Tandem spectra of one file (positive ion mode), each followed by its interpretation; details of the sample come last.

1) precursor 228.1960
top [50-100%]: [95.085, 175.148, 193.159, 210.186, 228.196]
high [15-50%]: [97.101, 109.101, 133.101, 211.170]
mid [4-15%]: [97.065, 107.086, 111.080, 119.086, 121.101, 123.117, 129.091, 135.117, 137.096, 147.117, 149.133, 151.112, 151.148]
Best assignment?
Ion formula C13H26NO2+; adduct and structure open. Class: Fatty Acyls. Elutes at 611 s.
Peak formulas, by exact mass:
- 95.085 C7H11+
- 97.065 C6H9O+
- 97.101 C7H13+
- 107.086 C8H11+
- 109.101 C8H13+
- 111.080 C7H11O+
- 119.086 C9H11+
- 121.101 C9H13+
- 123.117 C9H15+
- 129.091 C7H13O2+ (loss of C6H13N)
- 133.101 C10H13+ (loss of C3H13NO2)
- 135.117 C10H15+ (loss of C3H11NO2)
- 147.117 C11H15+ (loss of C2H11NO2)
- 149.133 C11H17+ (loss of C2H9NO2)
- 151.112 C10H15O+ (loss of C3H11NO)
- 151.148 C11H19+ (loss of C2H7NO2)
- 175.148 C13H19+ (loss of 2 H2O + NH3)
- 193.159 C13H21O+ (loss of H2O + NH3)
- 210.186 C13H24NO+ (loss of H2O)
- 211.170 C13H23O2+ (loss of NH3)
- 228.196 C13H26NO2+ precursor

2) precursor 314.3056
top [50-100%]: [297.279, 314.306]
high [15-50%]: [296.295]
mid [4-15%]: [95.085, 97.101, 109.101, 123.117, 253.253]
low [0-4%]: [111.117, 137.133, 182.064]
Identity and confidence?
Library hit: Heptadecanoyl Ethanolamide; C19H39NO2; [M+H]+; CCCCCCCCCCCCCCCCC(=O)NCCO. Chain isomers are possible. Compound class: Organic nitrogen compounds > Organonitrogen compounds. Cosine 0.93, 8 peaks. Elutes at 584 s.
Peak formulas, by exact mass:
- 95.085 C7H11+
- 97.101 C7H13+
- 109.101 C8H13+
- 111.117 C8H15+
- 123.117 C9H15+
- 253.253 C17H33O+ (loss of C2H7NO)
- 296.295 C19H38NO+ (loss of H2O)
- 297.279 C19H37O2+ (loss of NH3)
- 314.306 C19H40NO2+ precursor

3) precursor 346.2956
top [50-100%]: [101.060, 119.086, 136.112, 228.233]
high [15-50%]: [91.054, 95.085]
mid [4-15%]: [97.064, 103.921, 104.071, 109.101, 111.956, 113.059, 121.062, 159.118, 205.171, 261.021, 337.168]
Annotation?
Tentative composition C19H40NO4+. Elutes at 603 s.
Peak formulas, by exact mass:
- 91.054 C7H7+
- 95.085 C7H11+
- 101.060 C5H9O2+
- 104.071 C4H10NO2+
- 109.101 C8H13+
- 113.059 C6H9O2+
- 119.086 C9H11+
- 136.112 C9H14N+
- 159.118 C12H15+
- 228.233 C14H30NO+

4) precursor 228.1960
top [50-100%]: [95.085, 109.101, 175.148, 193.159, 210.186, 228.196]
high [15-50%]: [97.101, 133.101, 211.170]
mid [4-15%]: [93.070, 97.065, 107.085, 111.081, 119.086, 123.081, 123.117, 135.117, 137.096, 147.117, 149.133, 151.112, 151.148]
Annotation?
Ion formula C13H26NO2+; adduct and structure open. Class: Fatty Acyls. Elutes at 579 s.
Peak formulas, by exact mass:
- 93.070 C7H9+
- 95.085 C7H11+
- 97.065 C6H9O+
- 97.101 C7H13+
- 107.085 C8H11+
- 109.101 C8H13+
- 111.081 C7H11O+
- 119.086 C9H11+
- 123.081 C8H11O+
- 123.117 C9H15+
- 133.101 C10H13+ (loss of C3H13NO2)
- 135.117 C10H15+ (loss of C3H11NO2)
- 147.117 C11H15+ (loss of C2H11NO2)
- 149.133 C11H17+ (loss of C2H9NO2)
- 151.112 C10H15O+ (loss of C3H11NO)
- 151.148 C11H19+ (loss of C2H7NO2)
- 175.148 C13H19+ (loss of 2 H2O + NH3)
- 193.159 C13H21O+ (loss of H2O + NH3)
- 210.186 C13H24NO+ (loss of H2O)
- 211.170 C13H23O2+ (loss of NH3)
- 228.196 C13H26NO2+ precursor

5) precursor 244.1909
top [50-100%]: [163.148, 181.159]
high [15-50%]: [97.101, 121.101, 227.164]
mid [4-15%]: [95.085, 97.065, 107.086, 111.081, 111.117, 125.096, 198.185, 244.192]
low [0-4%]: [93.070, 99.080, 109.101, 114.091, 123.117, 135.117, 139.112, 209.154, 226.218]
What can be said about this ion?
Ion formula C13H26NO3+; adduct and structure open. Elutes at 613 s.
Peak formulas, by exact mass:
- 95.085 C7H11+
- 97.065 C6H9O+
- 97.101 C7H13+
- 107.086 C8H11+
- 111.081 C7H11O+
- 111.117 C8H15+
- 121.101 C9H13+
- 125.096 C8H13O+
- 163.148 C12H19+ (loss of CH7NO3)
- 181.159 C12H21O+ (loss of CH5NO2)
- 198.185 C12H24NO+ (loss of CH2O2)
- 227.164 C13H23O3+ (loss of NH3)
- 244.192 C13H26NO3+ precursor

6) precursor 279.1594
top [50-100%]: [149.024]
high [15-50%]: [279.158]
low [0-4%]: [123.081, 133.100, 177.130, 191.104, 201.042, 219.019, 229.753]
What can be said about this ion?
C16H23O4+; most likely C16H22O4 as [M+H]+. No structure assigned. Class: Benzene and substituted derivatives. Elutes at 694 s.
Candidates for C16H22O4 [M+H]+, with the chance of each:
- Dibutyl phthalate, CCCCOC(=O)c1ccccc1C(=O)OCCCC, p=0.38
- Diisobutyl phthalate, CC(C)COC(=O)c1ccccc1C(=O)OCC(C)C, p=0.06
- Octyl hydrogen phthalate, CCCCCCCCOC(=O)c1ccccc1C(=O)O, p=0.04
- not listed, p=0.52
Peak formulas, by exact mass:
- 149.024 C8H5O3+
- 279.158 C16H23O4+ precursor

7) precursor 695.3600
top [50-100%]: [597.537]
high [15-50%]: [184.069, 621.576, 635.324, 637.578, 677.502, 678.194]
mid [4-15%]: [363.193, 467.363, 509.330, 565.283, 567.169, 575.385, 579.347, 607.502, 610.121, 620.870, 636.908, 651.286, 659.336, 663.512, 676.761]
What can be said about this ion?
Unassigned. Elutes at 566 s.

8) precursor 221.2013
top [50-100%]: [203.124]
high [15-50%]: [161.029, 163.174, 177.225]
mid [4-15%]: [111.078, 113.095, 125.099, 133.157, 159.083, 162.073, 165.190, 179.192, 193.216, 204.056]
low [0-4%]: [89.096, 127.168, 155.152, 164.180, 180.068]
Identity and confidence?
Unassigned. Elutes at 617 s.

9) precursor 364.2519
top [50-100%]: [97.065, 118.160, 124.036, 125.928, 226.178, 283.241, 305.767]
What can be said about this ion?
Unknown. Elutes at 653 s.

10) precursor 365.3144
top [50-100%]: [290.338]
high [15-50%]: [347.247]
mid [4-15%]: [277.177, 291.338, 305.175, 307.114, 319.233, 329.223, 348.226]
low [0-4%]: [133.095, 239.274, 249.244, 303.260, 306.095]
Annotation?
Unassigned. Elutes at 716 s.

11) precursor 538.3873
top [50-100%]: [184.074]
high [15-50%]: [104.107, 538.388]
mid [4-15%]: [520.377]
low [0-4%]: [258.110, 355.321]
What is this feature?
Level 3: LPC 19:0 | C27H56NO7P | [M+H]+. Branching and the place of the chain on the backbone are not determined. Elutes at 602 s.
Peak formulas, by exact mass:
- 104.107 C5H14NO+
- 184.074 C5H15NO4P+
- 520.377 C27H55NO6P+ (loss of H2O)
- 538.388 C27H57NO7P+ precursor

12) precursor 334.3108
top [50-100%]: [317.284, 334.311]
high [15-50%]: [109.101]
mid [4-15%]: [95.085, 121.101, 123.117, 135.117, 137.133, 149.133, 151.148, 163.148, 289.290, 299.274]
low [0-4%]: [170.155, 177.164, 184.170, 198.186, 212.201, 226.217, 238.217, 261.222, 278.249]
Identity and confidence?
Ion formula C22H40NO+; adduct and structure open. Elutes at 625 s.
Peak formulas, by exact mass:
- 95.085 C7H11+
- 109.101 C8H13+
- 121.101 C9H13+
- 123.117 C9H15+
- 135.117 C10H15+
- 137.133 C10H17+
- 149.133 C11H17+
- 151.148 C11H19+
- 163.148 C12H19+
- 289.290 C21H37+ (loss of CH3NO)
- 299.274 C22H35+ (loss of H2O + NH3)
- 317.284 C22H37O+ (loss of NH3)
- 334.311 C22H40NO+ precursor

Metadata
Acquired on: LTQ Velos ETD
Run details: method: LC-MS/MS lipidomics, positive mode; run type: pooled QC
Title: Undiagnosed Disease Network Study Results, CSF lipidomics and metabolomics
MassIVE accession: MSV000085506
